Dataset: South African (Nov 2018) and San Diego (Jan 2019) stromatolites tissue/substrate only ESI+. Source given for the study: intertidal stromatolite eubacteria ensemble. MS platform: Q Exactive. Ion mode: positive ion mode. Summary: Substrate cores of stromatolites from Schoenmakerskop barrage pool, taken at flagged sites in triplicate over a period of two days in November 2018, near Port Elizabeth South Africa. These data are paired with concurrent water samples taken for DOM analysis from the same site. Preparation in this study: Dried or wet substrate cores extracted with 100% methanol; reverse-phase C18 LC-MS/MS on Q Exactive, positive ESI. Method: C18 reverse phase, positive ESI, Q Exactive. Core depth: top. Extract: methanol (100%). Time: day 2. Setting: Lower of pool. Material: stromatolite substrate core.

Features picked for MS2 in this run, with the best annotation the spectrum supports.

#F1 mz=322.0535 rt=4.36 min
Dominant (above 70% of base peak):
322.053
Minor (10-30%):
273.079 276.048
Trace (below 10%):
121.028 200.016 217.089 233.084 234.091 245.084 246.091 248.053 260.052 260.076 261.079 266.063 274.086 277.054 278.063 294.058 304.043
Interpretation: Ion C18H12NO3S+, likely [M+H]+ of C18H11NO3S; structure open. Estimated probability 0.71.

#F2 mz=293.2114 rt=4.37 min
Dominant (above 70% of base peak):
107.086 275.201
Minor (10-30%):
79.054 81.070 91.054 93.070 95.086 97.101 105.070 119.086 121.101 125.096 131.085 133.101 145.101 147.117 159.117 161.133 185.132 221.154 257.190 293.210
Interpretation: Composition C18H29O3+; not identified further. Estimated probability 1.00.

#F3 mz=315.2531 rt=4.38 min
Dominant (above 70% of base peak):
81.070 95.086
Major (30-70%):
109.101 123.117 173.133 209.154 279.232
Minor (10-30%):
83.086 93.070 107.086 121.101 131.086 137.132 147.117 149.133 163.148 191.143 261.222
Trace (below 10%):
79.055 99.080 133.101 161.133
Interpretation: Ion C18H35O4+, likely [M+H]+ of C18H34O4; structure open. Estimated probability 0.81.
Ranked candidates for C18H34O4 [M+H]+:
  18-hydroxy-(9,10)-epoxy-octadecanoate, O=C(O)CCCCCCCC1OC1CCCCCCCCO: 0.10
  something else: 0.90

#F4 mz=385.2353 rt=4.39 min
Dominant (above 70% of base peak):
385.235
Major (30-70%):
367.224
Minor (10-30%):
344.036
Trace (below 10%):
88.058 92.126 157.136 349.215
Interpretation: Composition C22H34NaO4+; not identified further. Estimated probability 0.95.

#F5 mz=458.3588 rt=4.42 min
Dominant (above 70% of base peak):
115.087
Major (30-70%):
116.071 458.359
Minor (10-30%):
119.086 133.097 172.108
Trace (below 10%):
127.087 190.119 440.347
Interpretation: Ion C24H48N3O5+, likely [M+H]+ of C24H47N3O5; structure open. Likely class: Carboxylic acids and derivatives. Estimated probability 1.00.
Ranked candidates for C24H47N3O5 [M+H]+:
  CCCCCCCCCCCCCCC(O)CC(=O)NCC(=O)NC(CCCN)C(=O)O (in silico): 0.22
  something else: 0.78

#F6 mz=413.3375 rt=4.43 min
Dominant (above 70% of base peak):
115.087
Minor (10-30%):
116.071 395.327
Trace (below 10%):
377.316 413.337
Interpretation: Ion C23H45N2O4+, likely [M+H]+ of C23H44N2O4; structure open. Likely class: Carboxylic acids and derivatives. Estimated probability 0.94.

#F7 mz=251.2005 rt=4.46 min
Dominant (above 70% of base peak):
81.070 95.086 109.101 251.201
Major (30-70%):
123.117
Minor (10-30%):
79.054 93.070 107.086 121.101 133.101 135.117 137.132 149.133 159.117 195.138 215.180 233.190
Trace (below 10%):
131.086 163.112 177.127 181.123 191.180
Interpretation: Composition C16H27O2+; not identified further. Likely class: Fatty Acyls. Estimated probability 1.00.

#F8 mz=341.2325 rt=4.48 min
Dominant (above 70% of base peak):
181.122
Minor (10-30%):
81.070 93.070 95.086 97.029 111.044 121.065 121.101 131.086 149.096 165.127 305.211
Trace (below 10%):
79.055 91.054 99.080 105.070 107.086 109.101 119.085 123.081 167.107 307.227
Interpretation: Composition C19H33O5+; not identified further. Estimated probability 0.97.

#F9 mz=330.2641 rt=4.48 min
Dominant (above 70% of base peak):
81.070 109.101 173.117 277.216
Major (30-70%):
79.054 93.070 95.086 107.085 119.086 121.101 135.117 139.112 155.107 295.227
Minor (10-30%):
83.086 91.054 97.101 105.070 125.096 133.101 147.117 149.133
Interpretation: Composition C18H36NO4+; not identified further. Estimated probability 1.00.

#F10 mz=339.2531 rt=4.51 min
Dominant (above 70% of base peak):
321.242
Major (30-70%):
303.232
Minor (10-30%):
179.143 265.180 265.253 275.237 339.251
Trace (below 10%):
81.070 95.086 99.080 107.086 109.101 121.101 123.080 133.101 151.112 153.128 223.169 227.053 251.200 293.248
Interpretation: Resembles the [M+H]+ spectrum of FA 18:2;O (m/z 297.2424); the precursor differs by +C2H2O. So [M+H]+ of C20H34O4. Treat the relationship as a lead only.

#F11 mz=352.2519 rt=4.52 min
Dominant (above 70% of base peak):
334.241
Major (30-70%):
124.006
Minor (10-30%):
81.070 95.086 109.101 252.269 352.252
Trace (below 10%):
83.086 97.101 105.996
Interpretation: Ion C17H38NO4S+, likely [M+H]+ of C17H37NO4S; structure open. Likely class: Organic sulfonic acids and derivatives. Estimated probability 0.99.
Ranked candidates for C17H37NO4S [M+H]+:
  Capnine, CC(C)CCCCCCCCCCCC(O)C(N)CS(=O)(=O)O: 0.30
  CCCCCCCCCCCCCCC(O)C(N)CS(=O)(=O)O (in silico): 0.08
  something else: 0.62

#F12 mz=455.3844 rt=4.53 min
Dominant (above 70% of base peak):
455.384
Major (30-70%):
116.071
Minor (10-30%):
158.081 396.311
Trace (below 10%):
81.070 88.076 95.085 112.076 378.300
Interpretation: Composition C26H51N2O4+; not identified further. Likely class: Carboxylic acids and derivatives. Estimated probability 1.00.

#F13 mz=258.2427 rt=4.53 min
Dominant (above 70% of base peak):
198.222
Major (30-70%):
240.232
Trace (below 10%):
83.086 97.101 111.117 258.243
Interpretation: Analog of N-(10-hydroxy-10-methylundecyl)acetamide (CC(=O)NCCCCCCCCCC(C)(C)O); mass difference +14.0157, +CH2. So [M+H]+ of C15H31NO2. Likely change: one more CH2 (methylated form or homolog). The link is tentative.

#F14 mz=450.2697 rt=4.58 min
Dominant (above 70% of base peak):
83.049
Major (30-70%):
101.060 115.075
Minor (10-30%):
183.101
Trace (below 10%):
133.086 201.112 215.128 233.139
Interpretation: Ion C21H40NO9+, likely [M+NH4]+ of C21H36O9; structure open. Likely class: Carboxylic acids and derivatives. Estimated probability 0.99.

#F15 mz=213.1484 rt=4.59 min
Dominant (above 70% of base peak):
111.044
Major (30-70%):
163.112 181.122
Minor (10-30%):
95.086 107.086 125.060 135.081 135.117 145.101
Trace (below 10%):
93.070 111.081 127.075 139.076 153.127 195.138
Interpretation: Ion C12H21O3+, likely [M+H]+ of C12H20O3; structure open. Estimated probability 0.97.
Ranked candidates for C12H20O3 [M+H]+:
  3-hexylidene-4-methoxy-5-methyloxolan-2-one, CCCCCC=C1C(=O)OC(C)C1OC: 0.06
  3-hexan-2-yl-4-(methoxymethyl)-2H-furan-5-one, CCCCC(C)C1=C(COC)C(=O)OC1: 0.04
  5-methoxy-3,4-dimethyl-5-pentylfuran-2-one, CCCCCC1(OC)OC(=O)C(C)=C1C: 0.04
  something else: 0.86

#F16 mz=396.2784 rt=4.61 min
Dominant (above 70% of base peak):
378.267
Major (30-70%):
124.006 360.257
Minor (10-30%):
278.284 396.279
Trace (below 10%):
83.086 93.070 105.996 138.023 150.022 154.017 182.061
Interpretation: Ion C19H42NO5S+, likely [M+H]+ of C19H41NO5S; structure open. Likely class: Organic sulfonic acids and derivatives. Estimated probability 0.95.
Ranked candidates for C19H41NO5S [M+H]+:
  CCCCCCCCCCCCCCC(O)CC(O)C(N)CS(=O)(=O)O (in silico): 0.15
  CCCCCCCCCCCCCCCC(O)C(O)C(N)CS(=O)(=O)O (in silico): 0.05
  something else: 0.80

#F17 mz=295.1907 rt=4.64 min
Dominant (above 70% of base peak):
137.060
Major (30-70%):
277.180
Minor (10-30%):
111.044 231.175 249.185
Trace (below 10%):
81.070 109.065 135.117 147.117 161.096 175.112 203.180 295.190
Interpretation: Composition C17H27O4+; not identified further. Estimated probability 0.99.

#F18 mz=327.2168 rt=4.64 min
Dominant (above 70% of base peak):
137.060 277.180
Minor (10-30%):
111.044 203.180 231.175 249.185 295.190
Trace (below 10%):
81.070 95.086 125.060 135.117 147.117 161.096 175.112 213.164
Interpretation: Ion C18H31O5+, likely [M+H]+ of C18H30O5; structure open. Estimated probability 0.97.
Ranked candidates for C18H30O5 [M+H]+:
  11-(2-methoxy-3,4-dimethyl-5-oxofuran-2-yl)undecanoic acid, COC1(CCCCCCCCCCC(=O)O)OC(=O)C(C)=C1C: 0.41
  COC(=O)CCCCCCCCCCC1(O)OC(=O)C(C)=C1C: 0.11
  something else: 0.48

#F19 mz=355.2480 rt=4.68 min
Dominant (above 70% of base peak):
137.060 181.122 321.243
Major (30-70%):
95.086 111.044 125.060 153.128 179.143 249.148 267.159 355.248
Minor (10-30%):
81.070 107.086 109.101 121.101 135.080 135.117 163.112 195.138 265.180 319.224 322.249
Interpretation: Composition C20H35O5+; not identified further. Estimated probability 0.99.

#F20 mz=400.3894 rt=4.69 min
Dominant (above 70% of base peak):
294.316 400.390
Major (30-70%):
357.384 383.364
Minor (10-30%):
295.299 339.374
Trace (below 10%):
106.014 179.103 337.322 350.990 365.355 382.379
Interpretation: Best ion formula, uncertain: C23H50N3O2+. Estimated probability 0.71.

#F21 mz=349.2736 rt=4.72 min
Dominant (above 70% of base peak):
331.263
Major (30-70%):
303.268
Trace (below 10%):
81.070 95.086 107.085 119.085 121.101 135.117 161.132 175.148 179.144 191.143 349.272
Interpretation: Ion C22H37O3+, likely [M+H]+ of C22H36O3; structure open. Estimated probability 0.82.

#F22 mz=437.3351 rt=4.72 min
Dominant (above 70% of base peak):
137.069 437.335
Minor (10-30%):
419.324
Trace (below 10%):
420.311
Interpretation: Ion C23H46N2NaO4+, likely [M+Na]+ of C23H46N2O4; structure open. Estimated probability 0.99.
Ranked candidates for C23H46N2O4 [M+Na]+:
  3-hydroxyoctadecanoyl ornithine, CCCCCCCCCCCCCCCC(O)CC(=O)NC(CCCN)C(=O)O: 0.30
  something else: 0.70

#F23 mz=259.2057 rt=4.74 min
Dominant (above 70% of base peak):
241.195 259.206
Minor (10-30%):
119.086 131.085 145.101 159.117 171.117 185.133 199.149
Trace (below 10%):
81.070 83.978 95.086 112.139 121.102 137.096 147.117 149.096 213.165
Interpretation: Composition C18H27O+; not identified further. Estimated probability 1.00.

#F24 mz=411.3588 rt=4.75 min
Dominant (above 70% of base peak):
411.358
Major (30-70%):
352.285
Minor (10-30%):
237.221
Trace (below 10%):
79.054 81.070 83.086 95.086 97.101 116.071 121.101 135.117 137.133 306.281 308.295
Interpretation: Best ion formula, uncertain: C24H47N2O3+. Likely class: Carboxylic acids and derivatives. Estimated probability 0.82.

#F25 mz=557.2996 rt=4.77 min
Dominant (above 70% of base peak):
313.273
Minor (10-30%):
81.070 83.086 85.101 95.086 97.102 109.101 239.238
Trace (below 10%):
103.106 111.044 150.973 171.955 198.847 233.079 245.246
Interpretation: Ion C25H49O11S+, likely [M+H]+ of C25H48O11S; structure open. Likely class: Glycerolipids. Estimated probability 0.94.
